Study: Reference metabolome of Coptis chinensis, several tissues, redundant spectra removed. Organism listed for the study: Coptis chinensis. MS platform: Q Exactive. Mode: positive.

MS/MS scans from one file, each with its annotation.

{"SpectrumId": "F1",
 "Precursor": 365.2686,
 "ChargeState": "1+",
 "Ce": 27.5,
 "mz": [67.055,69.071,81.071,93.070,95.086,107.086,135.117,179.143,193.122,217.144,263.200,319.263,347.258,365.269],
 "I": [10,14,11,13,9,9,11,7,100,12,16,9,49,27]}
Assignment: Fragments: 347.258 C22H35O3+, 263.200 C17H27O2+, 217.144 C11H21O4+, 193.122 C12H17O2+, 93.070 C7H9+, 69.071 C5H9+. The ion is C22H37O4+. Likely class: Fatty Acyls.

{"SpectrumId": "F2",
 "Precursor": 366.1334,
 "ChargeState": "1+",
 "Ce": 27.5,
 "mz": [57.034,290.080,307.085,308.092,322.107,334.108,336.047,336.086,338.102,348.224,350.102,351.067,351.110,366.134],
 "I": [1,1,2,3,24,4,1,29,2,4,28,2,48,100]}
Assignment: Fragment formulas: 350.102 C20H16NO5+, 338.102 C19H16NO5+, 336.086 C19H14NO5+, 334.108 C20H16NO4+, 322.107 C19H16NO4+, 308.092 C18H14NO4+. The ion is C21H20NO5+.

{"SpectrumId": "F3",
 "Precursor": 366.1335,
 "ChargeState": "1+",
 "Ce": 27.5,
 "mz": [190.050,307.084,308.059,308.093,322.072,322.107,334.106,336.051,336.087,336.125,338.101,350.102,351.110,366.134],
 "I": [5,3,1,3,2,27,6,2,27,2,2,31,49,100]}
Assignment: The ion is C21H20NO5+.

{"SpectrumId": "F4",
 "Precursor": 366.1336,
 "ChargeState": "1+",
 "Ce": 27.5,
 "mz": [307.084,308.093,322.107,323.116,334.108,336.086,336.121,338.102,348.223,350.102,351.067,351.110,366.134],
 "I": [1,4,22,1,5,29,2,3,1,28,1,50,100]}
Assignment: Peaks explained: 350.102 C20H16NO5+, 338.102 C19H16NO5+, 336.086 C19H14NO5+, 334.108 C20H16NO4+, 322.107 C19H16NO4+, 308.093 C18H14NO4+. The ion is C21H20NO5+.

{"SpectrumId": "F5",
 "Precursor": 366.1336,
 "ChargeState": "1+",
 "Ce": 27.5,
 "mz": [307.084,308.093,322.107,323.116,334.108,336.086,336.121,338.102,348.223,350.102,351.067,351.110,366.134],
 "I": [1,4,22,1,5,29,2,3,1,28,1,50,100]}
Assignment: The ion is C21H20NO5+.

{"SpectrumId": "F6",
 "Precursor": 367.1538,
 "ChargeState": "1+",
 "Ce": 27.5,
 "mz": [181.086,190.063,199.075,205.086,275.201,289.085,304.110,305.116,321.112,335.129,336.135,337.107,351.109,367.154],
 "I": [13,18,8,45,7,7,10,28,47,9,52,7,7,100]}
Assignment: The ion is C22H23O5+.

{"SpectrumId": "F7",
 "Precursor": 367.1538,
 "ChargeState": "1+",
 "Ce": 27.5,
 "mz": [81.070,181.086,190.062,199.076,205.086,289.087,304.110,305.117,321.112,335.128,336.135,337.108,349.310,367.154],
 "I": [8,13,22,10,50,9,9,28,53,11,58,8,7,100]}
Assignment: The ion is C22H23O5+.

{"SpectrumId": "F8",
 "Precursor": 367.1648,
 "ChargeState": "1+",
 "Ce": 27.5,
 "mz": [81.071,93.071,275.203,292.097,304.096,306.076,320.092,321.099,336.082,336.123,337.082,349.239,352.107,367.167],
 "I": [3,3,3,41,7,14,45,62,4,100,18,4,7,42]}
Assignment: C21H23N2O4+; most likely C21H22N2O4 as [M+H]+. No structure assigned.

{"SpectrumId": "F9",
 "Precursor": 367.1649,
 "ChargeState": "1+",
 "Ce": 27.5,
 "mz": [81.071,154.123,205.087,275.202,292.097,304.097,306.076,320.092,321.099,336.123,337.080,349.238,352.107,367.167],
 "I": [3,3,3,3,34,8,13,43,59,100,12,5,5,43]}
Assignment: Main product ions: 336.123 C20H18NO4+, 304.097 C19H14NO3+, 292.097 C18H14NO3+. C21H23N2O4+; most likely C21H22N2O4 as [M+H]+. No structure assigned.

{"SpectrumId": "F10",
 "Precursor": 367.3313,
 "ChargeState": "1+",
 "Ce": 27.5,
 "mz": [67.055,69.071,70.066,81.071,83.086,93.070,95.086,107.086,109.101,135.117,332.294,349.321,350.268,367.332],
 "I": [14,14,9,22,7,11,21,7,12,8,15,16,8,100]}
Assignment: The ion is C22H43N2O2+.

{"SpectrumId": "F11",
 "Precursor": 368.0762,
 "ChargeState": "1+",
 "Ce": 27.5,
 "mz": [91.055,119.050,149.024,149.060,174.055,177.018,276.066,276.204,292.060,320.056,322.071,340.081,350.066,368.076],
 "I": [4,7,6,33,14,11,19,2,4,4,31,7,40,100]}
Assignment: C19H14NO7+; most likely C19H13NO7 as [M+H]+. No structure assigned.

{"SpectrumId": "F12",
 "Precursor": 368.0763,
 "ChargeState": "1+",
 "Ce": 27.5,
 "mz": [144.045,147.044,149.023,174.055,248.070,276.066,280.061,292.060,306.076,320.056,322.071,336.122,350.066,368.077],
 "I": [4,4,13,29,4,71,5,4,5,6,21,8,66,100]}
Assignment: Fragments: 350.066 C19H12NO6+, 276.066 C17H10NO3+, 174.055 C10H8NO2+. C19H14NO7+; most likely C19H13NO7 as [M+H]+. No structure assigned.

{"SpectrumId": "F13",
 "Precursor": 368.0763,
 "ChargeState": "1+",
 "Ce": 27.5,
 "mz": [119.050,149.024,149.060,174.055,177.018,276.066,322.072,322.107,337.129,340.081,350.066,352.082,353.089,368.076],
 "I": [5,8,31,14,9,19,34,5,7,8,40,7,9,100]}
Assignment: Peaks explained: 350.066 C19H12NO6+, 322.072 C18H12NO5+. C19H14NO7+; most likely C19H13NO7 as [M+H]+. No structure assigned.

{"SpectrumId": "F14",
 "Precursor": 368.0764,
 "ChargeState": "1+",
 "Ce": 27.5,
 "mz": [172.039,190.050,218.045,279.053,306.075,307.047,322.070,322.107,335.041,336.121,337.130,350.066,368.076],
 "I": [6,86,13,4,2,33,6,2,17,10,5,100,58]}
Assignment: Fragments: 350.066 C19H12NO6+, 322.070 C18H12NO5+, 218.045 C11H8NO4+, 190.050 C10H8NO3+, 172.039 C10H6NO2+. C19H14NO7+; most likely C19H13NO7 as [M+H]+. No structure assigned. Likely class: Isoquinolines and derivatives.

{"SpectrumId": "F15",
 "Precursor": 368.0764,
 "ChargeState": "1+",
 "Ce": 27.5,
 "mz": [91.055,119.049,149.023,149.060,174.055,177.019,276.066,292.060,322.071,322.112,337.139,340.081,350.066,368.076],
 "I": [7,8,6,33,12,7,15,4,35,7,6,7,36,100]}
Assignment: C19H14NO7+; most likely C19H13NO7 as [M+H]+. No structure assigned.

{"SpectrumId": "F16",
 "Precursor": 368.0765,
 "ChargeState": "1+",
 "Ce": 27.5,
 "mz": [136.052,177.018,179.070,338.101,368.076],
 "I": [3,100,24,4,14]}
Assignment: Precursor ion composition C19H14NO7+; no structure assigned.

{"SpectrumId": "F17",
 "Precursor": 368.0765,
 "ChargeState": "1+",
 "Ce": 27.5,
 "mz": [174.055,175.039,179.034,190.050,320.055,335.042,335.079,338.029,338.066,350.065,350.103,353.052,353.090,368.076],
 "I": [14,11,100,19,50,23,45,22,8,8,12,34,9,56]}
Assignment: Main product ions: 338.066 C18H12NO6+, 320.055 C18H10NO5+, 190.050 C10H8NO3+, 179.034 C9H7O4+, 175.039 C10H7O3+, 174.055 C10H8NO2+. Best ion formula, uncertain: C19H14NO7+.

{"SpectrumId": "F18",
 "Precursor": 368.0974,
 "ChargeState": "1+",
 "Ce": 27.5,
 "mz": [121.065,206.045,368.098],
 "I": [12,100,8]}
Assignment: Best ion formula, uncertain: C16H18NO9+.

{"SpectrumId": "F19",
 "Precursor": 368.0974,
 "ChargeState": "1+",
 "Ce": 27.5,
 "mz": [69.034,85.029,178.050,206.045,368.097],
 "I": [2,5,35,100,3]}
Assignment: Fragment formulas: 206.045 C10H8NO4+, 178.050 C9H8NO3+. The ion is C16H18NO9+.

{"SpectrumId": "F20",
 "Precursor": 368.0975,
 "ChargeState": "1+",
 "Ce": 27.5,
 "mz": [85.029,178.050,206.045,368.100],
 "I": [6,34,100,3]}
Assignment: The ion is C16H18NO9+.

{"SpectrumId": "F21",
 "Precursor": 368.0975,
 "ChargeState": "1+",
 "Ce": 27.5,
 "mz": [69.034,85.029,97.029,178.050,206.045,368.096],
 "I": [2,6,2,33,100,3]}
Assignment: The ion is C16H18NO9+.

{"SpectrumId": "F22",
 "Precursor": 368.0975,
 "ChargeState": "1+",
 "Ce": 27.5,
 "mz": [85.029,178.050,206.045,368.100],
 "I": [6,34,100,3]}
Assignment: The ion is C16H18NO9+.

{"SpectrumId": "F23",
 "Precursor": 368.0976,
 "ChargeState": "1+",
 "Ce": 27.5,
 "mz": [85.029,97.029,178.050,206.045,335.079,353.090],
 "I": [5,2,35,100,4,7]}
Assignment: The ion is C16H18NO9+.

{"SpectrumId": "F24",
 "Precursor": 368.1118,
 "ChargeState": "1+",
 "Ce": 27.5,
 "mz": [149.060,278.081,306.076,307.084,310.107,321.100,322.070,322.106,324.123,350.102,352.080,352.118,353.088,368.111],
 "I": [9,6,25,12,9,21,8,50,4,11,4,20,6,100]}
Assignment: Main product ions: 350.102 C20H16NO5+, 322.106 C19H16NO4+, 306.076 C18H12NO4+. C20H18NO6+; most likely C20H17NO6 as [M+H]+. No structure assigned.

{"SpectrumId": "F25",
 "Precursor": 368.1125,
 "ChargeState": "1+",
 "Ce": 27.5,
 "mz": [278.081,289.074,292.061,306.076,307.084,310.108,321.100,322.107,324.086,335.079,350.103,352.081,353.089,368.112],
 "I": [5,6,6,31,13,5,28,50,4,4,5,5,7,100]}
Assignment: Fragments: 322.107 C19H16NO4+, 306.076 C18H12NO4+, 292.061 C17H10NO4+. C20H18NO6+; most likely C20H17NO6 as [M+H]+. No structure assigned.

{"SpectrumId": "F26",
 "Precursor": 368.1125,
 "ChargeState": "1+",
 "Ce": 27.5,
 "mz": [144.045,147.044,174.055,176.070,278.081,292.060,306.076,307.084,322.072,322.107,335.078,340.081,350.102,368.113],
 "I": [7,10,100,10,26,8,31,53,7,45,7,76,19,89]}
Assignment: C20H18NO6+; most likely C20H17NO6 as [M+H]+. No structure assigned.

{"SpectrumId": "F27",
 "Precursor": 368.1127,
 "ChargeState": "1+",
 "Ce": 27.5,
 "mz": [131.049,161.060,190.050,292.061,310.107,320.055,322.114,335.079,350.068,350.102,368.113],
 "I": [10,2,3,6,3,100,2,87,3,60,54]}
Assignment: C20H18NO6+; most likely C20H17NO6 as [M+H]+. No structure assigned.
Candidates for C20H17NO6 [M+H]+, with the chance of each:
- COc1ccc2cc3n(c(=O)c2c1OC)CC(O)c1cc2c(cc1-3)OCO2 (12%)
- not listed (88%)

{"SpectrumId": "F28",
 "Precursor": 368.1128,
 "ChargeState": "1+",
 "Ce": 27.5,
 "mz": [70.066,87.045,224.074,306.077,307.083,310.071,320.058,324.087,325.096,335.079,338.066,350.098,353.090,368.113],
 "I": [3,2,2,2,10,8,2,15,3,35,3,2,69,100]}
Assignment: Peaks explained: 324.087 C18H14NO5+, 310.071 C17H12NO5+. C20H18NO6+; most likely C20H17NO6 as [M+H]+. No structure assigned.
Candidates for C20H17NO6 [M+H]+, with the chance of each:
- 13-Hydroxyoxyberberine, COc1ccc2c(O)c3n(c(=O)c2c1OC)CCc1cc2c(cc1-3)OCO2 (19%)
- COc1ccc2cc3n(c(=O)c2c1OC)CC(O)c1cc2c(cc1-3)OCO2 (11%)
- COc1ccc2cc(-c3cc4c(cc3C=O)OCO4)n(C)c(=O)c2c1OC (4%)
- not listed (66%)

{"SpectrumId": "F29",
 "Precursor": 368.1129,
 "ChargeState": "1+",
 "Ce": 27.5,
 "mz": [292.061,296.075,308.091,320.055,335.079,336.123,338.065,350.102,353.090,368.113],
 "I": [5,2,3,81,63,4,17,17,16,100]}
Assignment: Peaks explained: 350.102 C20H16NO5+, 338.065 C18H12NO6+, 320.055 C18H10NO5+. C20H18NO6+; most likely C20H17NO6 as [M+H]+. No structure assigned.
Candidates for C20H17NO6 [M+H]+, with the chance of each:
- COc1ccc2cc3n(c(=O)c2c1OC)CC(O)c1cc2c(cc1-3)OCO2 (12%)
- not listed (88%)

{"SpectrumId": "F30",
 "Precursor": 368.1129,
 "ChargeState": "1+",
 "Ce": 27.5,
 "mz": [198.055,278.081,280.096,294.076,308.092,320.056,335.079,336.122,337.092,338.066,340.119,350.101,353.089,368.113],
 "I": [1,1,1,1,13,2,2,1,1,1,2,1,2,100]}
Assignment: The ion is C20H18NO6+.
